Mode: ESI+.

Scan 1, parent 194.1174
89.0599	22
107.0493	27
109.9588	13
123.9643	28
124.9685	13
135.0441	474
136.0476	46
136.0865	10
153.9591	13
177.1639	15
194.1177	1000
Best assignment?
Assigned ions: 135.0441 C8H7O2+, 107.0493 C7H7O+. Composition C11H16NO2+; not identified further. Confidence 0.99. RT 5.8 min.

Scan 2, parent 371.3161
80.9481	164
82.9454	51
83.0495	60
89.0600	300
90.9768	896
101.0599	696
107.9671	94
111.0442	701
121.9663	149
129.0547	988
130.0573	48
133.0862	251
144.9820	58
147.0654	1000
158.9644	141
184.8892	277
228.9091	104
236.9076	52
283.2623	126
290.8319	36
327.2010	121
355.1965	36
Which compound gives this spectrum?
Peaks explained: 147.0654 C6H11O4+, 129.0547 C6H9O3+, 111.0442 C6H7O2+, 101.0599 C5H9O2+. Composition C22H43O4+; not identified further. Confidence 0.98. RT 5.8 min.

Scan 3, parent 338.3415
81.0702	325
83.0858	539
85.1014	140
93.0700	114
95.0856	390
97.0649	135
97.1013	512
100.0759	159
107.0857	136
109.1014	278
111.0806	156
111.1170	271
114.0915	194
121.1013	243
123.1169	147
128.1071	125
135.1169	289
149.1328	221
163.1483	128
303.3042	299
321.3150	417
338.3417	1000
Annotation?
Fragments: 321.3150 C22H41O+, 97.1013 C7H13+, 95.0856 C7H11+, 83.0858 C6H11+. Composition C22H44NO+; not identified further. Confidence 1.00. RT 5.7 min.

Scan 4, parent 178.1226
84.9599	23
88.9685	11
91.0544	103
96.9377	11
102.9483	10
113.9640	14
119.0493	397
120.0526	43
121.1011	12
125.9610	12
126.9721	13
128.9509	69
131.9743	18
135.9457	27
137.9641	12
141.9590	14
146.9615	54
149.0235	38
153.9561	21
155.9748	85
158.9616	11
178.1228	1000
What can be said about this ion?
Peaks explained: 119.0493 C8H7O+, 91.0544 C7H7+. Composition C11H16NO+; not identified further. Confidence 0.99. RT 6.3 min.

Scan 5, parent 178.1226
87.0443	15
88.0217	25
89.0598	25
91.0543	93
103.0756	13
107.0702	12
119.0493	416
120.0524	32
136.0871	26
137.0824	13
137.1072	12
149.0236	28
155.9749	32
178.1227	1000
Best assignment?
Composition C11H16NO+; not identified further. Confidence 1.00. RT 5.7 min.
Possible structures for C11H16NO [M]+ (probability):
  trimethyl(phenacyl)azanium, C[N+](C)(C)CC(=O)c1ccccc1: 0.30
  other: 0.70

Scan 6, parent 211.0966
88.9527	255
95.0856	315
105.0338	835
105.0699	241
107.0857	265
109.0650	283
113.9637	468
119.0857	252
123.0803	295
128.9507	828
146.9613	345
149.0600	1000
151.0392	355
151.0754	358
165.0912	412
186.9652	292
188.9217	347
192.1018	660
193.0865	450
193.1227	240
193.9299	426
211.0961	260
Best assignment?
Assigned ions: 149.0600 C9H9O2+, 105.0338 C7H5O+. Composition C11H15O4+; not identified further. Confidence 0.99. RT 7.1 min.

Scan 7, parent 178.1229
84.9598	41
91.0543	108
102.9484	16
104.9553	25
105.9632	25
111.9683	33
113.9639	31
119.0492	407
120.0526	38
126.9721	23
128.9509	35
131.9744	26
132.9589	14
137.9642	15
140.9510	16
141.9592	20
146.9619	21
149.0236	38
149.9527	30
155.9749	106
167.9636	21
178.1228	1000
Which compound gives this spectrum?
Main product ions: 119.0492 C8H7O+, 91.0543 C7H7+. Composition C11H16NO+; not identified further. Confidence 0.99. RT 6.1 min.

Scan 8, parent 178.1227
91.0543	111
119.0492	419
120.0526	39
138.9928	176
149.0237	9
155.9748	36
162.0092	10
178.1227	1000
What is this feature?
Fragment formulas: 119.0492 C8H7O+, 91.0543 C7H7+. Composition C11H16NO+; not identified further. Confidence 0.94. RT 5.8 min.

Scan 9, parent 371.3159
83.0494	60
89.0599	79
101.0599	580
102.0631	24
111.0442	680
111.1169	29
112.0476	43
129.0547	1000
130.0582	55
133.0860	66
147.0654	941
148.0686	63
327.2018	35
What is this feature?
Fragments: 147.0654 C6H11O4+, 129.0547 C6H9O3+, 111.0442 C6H7O2+, 101.0599 C5H9O2+, 83.0494 C5H7O+. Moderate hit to Di(2-ethylhexyl) adipate, CCCCC(CC)COC(=O)CCCCC(=O)OCC(CC)CCCC; C22H42O4 as [M+H]+. The formula is firmer than the structure. RT 5.7 min.

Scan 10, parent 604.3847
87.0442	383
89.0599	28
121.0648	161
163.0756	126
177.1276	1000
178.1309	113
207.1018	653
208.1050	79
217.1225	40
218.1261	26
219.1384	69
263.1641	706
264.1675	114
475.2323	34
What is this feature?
Peaks explained: 263.1641 C16H23O3+, 207.1018 C12H15O3+, 177.1276 C12H17O+, 163.0756 C10H11O2+, 121.0648 C8H9O+, 87.0442 C4H7O2+. Cc1cc(CCC(=O)OCCOCCOCCOC(=O)CCc2cc(C)c(O)c(C(C)(C)C)c2)cc(C(C)(C)C)c1O or a close isomer (C34H50O8, [M+NH4]+). Class: Benzene and substituted derivatives. Confidence 0.94. RT 5.7 min.
Possible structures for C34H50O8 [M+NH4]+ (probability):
  Cc1cc(CCC(=O)OCCOCCOCCOC(=O)CCc2cc(C)c(O)c(C(C)(C)C)c2)cc(C(C)(C)C)c1O: 0.43
  other: 0.57

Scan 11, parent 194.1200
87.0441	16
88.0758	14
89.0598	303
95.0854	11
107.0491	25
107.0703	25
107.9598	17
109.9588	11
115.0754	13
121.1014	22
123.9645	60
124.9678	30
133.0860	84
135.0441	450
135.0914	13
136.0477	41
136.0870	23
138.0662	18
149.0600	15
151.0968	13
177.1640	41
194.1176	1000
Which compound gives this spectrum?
Fragments: 135.0441 C8H7O2+, 121.1014 C9H13+, 107.0491 C7H7O+. Composition C11H16NO2+; not identified further. Confidence 0.92. RT 5.6 min.

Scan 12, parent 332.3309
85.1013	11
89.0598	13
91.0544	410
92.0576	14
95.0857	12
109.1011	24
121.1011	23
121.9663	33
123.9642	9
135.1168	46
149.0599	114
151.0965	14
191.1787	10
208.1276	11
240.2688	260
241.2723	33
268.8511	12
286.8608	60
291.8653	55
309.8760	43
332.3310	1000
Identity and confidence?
Fragment formulas: 240.2688 C16H34N+, 135.1168 C10H15+, 91.0544 C7H7+. Composition C23H42N+; not identified further. Confidence 1.00. RT 5.7 min.

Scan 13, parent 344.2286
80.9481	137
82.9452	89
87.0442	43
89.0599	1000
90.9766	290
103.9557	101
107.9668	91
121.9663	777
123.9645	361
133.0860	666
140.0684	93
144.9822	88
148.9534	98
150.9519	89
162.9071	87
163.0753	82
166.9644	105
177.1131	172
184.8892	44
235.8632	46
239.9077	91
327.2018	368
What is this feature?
Fragment formulas: 327.2018 C14H31O8+, 177.1131 C8H17O4+, 133.0860 C6H13O3+, 89.0599 C4H9O2+. heptaethylene glycol, OCCOCCOCCOCCOCCOCCOCCO; C14H30O8, [M+NH4]+. No standard was run. Confidence 1.00. RT 5.8 min.
Possible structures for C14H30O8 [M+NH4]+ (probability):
  heptaethylene glycol, OCCOCCOCCOCCOCCOCCOCCO: 1.00
  other: 0.00

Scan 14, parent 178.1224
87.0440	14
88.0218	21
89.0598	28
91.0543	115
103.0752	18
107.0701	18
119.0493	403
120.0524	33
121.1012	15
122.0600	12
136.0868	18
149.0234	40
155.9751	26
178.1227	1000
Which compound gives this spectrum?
Assigned ions: 119.0493 C8H7O+, 91.0543 C7H7+. Composition C11H16NO+; not identified further. Confidence 1.00. RT 5.6 min.
Possible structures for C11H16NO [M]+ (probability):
  trimethyl(phenacyl)azanium, C[N+](C)(C)CC(=O)c1ccccc1: 0.30
  other: 0.70

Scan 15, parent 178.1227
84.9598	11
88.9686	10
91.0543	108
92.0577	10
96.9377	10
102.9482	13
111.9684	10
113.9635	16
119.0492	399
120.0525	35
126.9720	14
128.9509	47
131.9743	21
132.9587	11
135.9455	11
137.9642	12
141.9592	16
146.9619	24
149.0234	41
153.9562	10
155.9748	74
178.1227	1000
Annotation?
Peaks explained: 119.0492 C8H7O+, 91.0543 C7H7+. Composition C11H16NO+; not identified further. Confidence 0.99. RT 6.2 min.

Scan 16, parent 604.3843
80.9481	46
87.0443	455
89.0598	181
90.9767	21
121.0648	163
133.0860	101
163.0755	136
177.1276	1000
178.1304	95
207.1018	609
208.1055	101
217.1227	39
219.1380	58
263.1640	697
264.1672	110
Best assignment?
Peaks explained: 263.1640 C16H23O3+, 177.1276 C12H17O+. Cc1cc(CCC(=O)OCCOCCOCCOC(=O)CCc2cc(C)c(O)c(C(C)(C)C)c2)cc(C(C)(C)C)c1O or a close isomer (C34H50O8, [M+NH4]+). Class: Benzene and substituted derivatives. Confidence 0.94. RT 5.9 min.
Possible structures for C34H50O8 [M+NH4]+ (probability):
  Cc1cc(CCC(=O)OCCOCCOCCOC(=O)CCc2cc(C)c(O)c(C(C)(C)C)c2)cc(C(C)(C)C)c1O: 0.42
  other: 0.58

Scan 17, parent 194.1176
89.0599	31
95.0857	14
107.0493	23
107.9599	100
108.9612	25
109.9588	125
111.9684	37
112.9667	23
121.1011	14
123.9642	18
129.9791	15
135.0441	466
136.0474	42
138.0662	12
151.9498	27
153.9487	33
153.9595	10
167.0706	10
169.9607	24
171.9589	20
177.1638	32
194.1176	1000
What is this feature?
Fragment formulas: 135.0441 C8H7O2+, 107.0493 C7H7O+. Composition C11H16NO2+; not identified further. Confidence 1.00. RT 5.9 min.

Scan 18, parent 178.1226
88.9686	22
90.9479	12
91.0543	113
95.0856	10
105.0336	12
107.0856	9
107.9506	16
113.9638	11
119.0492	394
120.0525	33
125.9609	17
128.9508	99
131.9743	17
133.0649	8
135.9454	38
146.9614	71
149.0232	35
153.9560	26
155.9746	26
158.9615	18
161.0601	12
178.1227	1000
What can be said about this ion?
Main product ions: 119.0492 C8H7O+, 91.0543 C7H7+. Composition C11H16NO+; not identified further. Confidence 0.99. RT 7.7 min.

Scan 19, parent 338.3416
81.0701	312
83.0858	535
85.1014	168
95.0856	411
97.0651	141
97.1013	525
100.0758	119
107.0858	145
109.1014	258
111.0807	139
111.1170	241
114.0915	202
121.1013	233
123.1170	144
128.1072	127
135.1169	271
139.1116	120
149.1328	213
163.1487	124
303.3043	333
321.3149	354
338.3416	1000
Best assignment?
Assigned ions: 321.3149 C22H41O+, 97.1013 C7H13+, 95.0856 C7H11+, 83.0858 C6H11+. Composition C22H44NO+; not identified further. Class: Fatty Acyls. Confidence 1.00. RT 5.6 min.

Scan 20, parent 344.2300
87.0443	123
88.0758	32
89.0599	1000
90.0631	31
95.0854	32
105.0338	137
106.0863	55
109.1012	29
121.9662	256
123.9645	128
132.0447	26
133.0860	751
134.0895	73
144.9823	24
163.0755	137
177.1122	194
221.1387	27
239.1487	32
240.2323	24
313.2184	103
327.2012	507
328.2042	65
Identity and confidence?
heptaethylene glycol, OCCOCCOCCOCCOCCOCCOCCO or a close isomer (C14H30O8, [M+NH4]+). Class: Organooxygen compounds. Confidence 0.94. RT 5.6 min.
Possible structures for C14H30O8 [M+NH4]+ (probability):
  heptaethylene glycol, OCCOCCOCCOCCOCCOCCOCCO: 0.46
  other: 0.54

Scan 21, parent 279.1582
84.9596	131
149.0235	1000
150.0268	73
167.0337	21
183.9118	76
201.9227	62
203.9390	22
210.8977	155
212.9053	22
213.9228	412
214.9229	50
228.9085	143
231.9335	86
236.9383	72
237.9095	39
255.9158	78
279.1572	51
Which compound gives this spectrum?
Likely formula C16H22O4 ([M+H]+, ion C16H23O4+). Confidence 0.99. RT 7.6 min.
Possible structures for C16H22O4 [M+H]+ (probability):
  Dibutyl phthalate, CCCCOC(=O)c1ccccc1C(=O)OCCCC: 0.17
  Diisobutyl phthalate, CC(C)COC(=O)c1ccccc1C(=O)OCC(C)C: 0.08
  Octyl hydrogen phthalate, CCCCCCCCOC(=O)c1ccccc1C(=O)O: 0.07
  di-sec-butyl phthalate, CCC(C)OC(=O)c1ccccc1C(=O)OC(C)CC: 0.04
  MEHP, CCCCC(CC)COC(=O)c1ccccc1C(=O)O: 0.04
  other: 0.60

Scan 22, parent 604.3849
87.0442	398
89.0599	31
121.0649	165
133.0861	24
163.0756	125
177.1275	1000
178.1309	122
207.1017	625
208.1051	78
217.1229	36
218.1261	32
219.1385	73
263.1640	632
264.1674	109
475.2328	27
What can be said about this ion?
Fragment formulas: 263.1640 C16H23O3+, 207.1017 C12H15O3+, 177.1275 C12H17O+. Cc1cc(CCC(=O)OCCOCCOCCOC(=O)CCc2cc(C)c(O)c(C(C)(C)C)c2)cc(C(C)(C)C)c1O or a close isomer (C34H50O8, [M+NH4]+). Confidence 0.94. RT 5.6 min.
Possible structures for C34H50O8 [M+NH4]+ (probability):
  Cc1cc(CCC(=O)OCCOCCOCCOC(=O)CCc2cc(C)c(O)c(C(C)(C)C)c2)cc(C(C)(C)C)c1O: 0.43
  other: 0.57

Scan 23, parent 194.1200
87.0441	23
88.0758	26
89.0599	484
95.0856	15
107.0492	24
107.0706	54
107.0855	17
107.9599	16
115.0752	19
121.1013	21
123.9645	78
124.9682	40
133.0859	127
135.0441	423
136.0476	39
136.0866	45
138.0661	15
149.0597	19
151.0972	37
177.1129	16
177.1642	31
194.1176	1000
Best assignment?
Peaks explained: 135.0441 C8H7O2+, 107.0492 C7H7O+, 88.0758 C4H10NO+. Composition C11H16NO2+; not identified further. Confidence 0.91. RT 5.7 min.

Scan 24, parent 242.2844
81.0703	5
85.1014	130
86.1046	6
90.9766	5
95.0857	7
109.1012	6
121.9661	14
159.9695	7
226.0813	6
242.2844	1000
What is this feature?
Composition C16H36N+; not identified further. Confidence 1.00. RT 5.6 min.

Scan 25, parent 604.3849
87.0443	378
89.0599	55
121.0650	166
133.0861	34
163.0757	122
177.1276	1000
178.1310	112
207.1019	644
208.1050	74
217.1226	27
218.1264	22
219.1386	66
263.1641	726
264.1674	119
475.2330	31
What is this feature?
Fragment formulas: 263.1641 C16H23O3+, 177.1276 C12H17O+. Cc1cc(CCC(=O)OCCOCCOCCOC(=O)CCc2cc(C)c(O)c(C(C)(C)C)c2)cc(C(C)(C)C)c1O or a close isomer (C34H50O8, [M+NH4]+). Confidence 0.94. RT 5.8 min.
Possible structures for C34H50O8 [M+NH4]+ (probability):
  Cc1cc(CCC(=O)OCCOCCOCCOC(=O)CCc2cc(C)c(O)c(C(C)(C)C)c2)cc(C(C)(C)C)c1O: 0.43
  other: 0.57

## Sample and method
Acquired on: Q Exactive
Run details: run type: blank
Project: ONR RatStudy
